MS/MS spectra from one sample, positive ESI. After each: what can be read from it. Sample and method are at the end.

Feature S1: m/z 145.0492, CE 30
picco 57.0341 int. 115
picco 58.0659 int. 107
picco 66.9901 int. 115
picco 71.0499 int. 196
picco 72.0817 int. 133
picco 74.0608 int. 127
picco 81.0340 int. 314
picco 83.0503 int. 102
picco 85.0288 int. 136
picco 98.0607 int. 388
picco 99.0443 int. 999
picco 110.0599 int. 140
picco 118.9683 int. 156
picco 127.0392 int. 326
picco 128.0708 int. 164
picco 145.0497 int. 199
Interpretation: The ion is C6H9O4+. Possibly formed in the source. (p = 1.00). Elutes at 2.0 min.
Annotated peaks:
  145.0497 = C6H9O4+ (precursor)
  127.0392 = C6H7O3+
  99.0443 = C5H7O2+
  85.0288 = C4H5O2+
  83.0503 = C5H7O+
  81.0340 = C5H5O+
  71.0499 = C4H7O+
  57.0341 = C3H5O+

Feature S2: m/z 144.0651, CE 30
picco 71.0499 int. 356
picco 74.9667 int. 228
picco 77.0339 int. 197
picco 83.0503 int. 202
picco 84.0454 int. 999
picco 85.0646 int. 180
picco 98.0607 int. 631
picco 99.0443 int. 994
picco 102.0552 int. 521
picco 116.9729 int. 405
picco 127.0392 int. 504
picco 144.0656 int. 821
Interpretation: The ion is C6H10NO3+. (p = 0.94). Elutes at 2.1 min.
Annotated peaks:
  144.0656 = C6H10NO3+ (precursor)
  127.0392 = C6H7O3+
  102.0552 = C4H8NO2+
  99.0443 = C5H7O2+
  98.0607 = C5H8NO+
  85.0646 = C5H9O+
  84.0454 = C4H6NO+
  83.0503 = C5H7O+
  71.0499 = C4H7O+

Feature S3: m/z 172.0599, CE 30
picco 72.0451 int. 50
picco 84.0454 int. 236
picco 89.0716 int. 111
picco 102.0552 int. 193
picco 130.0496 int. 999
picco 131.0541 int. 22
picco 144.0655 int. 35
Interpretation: The ion is C7H10NO4+. Possibly formed in the source. (p = 1.00). Elutes at 2.1 min.
Annotated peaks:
  130.0496 = C5H8NO3+
  102.0552 = C4H8NO2+
  84.0454 = C4H6NO+
  72.0451 = C3H6NO+

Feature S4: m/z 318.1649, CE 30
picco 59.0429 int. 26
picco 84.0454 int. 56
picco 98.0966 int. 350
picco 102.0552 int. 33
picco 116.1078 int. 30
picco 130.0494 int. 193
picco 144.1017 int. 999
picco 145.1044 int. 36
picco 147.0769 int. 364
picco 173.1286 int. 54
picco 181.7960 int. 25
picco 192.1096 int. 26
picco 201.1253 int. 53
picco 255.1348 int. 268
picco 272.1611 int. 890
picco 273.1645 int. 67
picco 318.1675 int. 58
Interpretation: Likely formula C13H23N3O6 ([M+H]+, ion C13H24N3O6+). (p = 0.98). Elutes at 2.2 min.
Annotated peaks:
  318.1675 = C13H24N3O6+ (precursor)
  272.1611 = C12H22N3O4+
  255.1348 = C12H19N2O4+
  173.1286 = C8H17N2O2+
  147.0769 = C5H11N2O3+
  144.1017 = C7H14NO2+
  130.0494 = C5H8NO3+
  98.0966 = C6H12N+
  84.0454 = C4H6NO+

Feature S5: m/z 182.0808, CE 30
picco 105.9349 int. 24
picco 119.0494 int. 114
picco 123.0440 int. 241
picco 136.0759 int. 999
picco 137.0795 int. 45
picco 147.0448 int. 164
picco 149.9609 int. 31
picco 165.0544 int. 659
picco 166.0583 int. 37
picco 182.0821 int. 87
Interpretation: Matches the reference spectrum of Tyrosine. Formula C9H11NO3, ion [M+H]+, structure C(=O)(O)C(N)Cc1ccc(O)cc1. Elutes at 2.2 min.
Annotated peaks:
  182.0821 = C9H12NO3+ (precursor)
  165.0544 = C9H9O3+
  147.0448 = C9H7O2+
  136.0759 = C8H10NO+
  123.0440 = C7H7O2+
  119.0494 = C8H7O+

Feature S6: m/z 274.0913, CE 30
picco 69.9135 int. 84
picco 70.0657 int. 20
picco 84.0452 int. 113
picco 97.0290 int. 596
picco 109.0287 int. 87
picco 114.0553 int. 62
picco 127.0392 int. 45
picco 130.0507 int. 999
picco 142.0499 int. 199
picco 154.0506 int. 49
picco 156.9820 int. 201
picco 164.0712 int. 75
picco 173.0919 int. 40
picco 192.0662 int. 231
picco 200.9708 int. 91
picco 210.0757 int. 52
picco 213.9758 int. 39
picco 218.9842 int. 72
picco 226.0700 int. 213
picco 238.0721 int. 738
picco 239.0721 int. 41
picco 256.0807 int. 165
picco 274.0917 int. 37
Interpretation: The ion is C11H16NO7+. (p = 0.99). Elutes at 2.0 min.
Chance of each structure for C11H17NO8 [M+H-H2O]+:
  N-Fructosyl pyroglutamate, O=C(O)C1CCC(=O)N1CC1(O)OC(CO)C(O)C1O, p=0.12
  O=C(O)C1CCC(=O)N1CC1(O)OCC(O)C(O)C1O, p=0.07
  O=C(CN1C(=O)CCC1C(=O)O)C(O)C(O)C(O)CO, p=0.04
  not listed, p=0.77
Annotated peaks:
  274.0917 = C11H16NO7+ (precursor)
  238.0721 = C11H12NO5+
  192.0662 = C10H10NO3+
  164.0712 = C9H10NO2+
  154.0506 = C7H8NO3+
  142.0499 = C6H8NO3+
  130.0507 = C5H8NO3+
  127.0392 = C6H7O3+
  114.0553 = C5H8NO2+
  109.0287 = C6H5O2+
  97.0290 = C5H5O2+
  84.0452 = C4H6NO+

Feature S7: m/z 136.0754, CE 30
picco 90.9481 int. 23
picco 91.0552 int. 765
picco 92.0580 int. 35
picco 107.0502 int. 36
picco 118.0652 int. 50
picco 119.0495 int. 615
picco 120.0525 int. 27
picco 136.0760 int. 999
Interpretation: The ion is C8H10NO+. Possibly formed in the source. (p = 1.00). Elutes at 2.2 min.
Annotated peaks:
  136.0760 = C8H10NO+ (precursor)
  119.0495 = C8H7O+
  118.0652 = C8H8N+
  107.0502 = C7H7O+
  91.0552 = C7H7+

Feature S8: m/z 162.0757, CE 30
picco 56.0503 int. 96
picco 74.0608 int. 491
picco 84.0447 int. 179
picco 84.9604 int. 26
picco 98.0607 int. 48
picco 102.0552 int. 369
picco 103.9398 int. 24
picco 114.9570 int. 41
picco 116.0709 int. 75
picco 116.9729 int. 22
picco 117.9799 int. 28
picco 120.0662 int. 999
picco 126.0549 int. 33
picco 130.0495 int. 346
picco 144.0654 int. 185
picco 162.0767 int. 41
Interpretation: Likely formula C6H11NO4 ([M+H]+, ion C6H12NO4+). (p = 0.98). Elutes at 2.0 min.
Chance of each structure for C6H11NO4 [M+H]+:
  N-acetyl-threonine, CC(=O)NC(C(=O)O)C(C)O, p=0.35
  not listed, p=0.65
Annotated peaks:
  162.0767 = C6H12NO4+ (precursor)
  144.0654 = C6H10NO3+
  130.0495 = C5H8NO3+
  120.0662 = C4H10NO3+
  116.0709 = C5H10NO2+
  102.0552 = C4H8NO2+
  98.0607 = C5H8NO+
  84.0447 = C4H6NO+
  74.0608 = C3H8NO+
  56.0503 = C3H6N+

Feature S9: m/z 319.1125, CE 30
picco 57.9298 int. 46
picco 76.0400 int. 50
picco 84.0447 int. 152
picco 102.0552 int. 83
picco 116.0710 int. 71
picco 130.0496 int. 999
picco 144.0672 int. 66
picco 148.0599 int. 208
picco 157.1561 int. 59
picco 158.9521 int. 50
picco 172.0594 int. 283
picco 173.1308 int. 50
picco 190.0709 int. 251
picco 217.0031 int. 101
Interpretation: Likely formula C12H18N2O8 ([M+H]+, ion C12H19N2O8+). Likely class: Carboxylic acids and derivatives. (p = 0.97). Elutes at 2.1 min.
Annotated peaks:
  190.0709 = C7H12NO5+
  130.0496 = C5H8NO3+
  116.0710 = C5H10NO2+
  102.0552 = C4H8NO2+
  84.0447 = C4H6NO+
  76.0400 = C2H6NO2+

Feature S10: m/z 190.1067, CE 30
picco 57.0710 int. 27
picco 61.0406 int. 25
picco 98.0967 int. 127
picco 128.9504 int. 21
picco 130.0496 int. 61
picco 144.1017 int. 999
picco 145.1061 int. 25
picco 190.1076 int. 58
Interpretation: The ion is C8H16NO4+. (p = 1.00). Elutes at 1.9 min.
Annotated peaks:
  190.1076 = C8H16NO4+ (precursor)
  144.1017 = C7H14NO2+
  130.0496 = C5H8NO3+
  98.0967 = C6H12N+

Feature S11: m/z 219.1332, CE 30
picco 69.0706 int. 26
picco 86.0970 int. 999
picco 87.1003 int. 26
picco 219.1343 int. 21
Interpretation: Likely formula C9H18N2O4 ([M+H]+, ion C9H19N2O4+). Likely class: Carboxylic acids and derivatives. (p = 1.00). Elutes at 2.1 min.
Chance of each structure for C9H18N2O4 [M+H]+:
  isoleucylserine, CCC(C)C(N)C(=O)NC(CO)C(=O)O, p=0.17
  not listed, p=0.83
Annotated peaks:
  219.1343 = C9H19N2O4+ (precursor)
  86.0970 = C5H12N+

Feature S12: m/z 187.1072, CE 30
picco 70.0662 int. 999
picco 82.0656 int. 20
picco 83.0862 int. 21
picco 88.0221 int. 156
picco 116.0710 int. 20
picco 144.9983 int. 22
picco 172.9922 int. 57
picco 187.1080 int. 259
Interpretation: The ion is C8H15N2O3+. This ion alone may not settle the call. (p = 0.93). Elutes at 2.0 min.
Annotated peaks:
  187.1080 = C8H15N2O3+ (precursor)
  70.0662 = C4H8N+

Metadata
Sample origin: Homo sapiens
Acquired on: Agilent 6545 QTOF
Run details: material: breast cancer cells; extract: 80% methanol; genotype: control (empty vector); strain: MDA-MB-231; chromatography: Reversed phase; Agilent InfityLab Poroshell 120 SB-C18 (100 x 2.1mm, 2.7um)
Title: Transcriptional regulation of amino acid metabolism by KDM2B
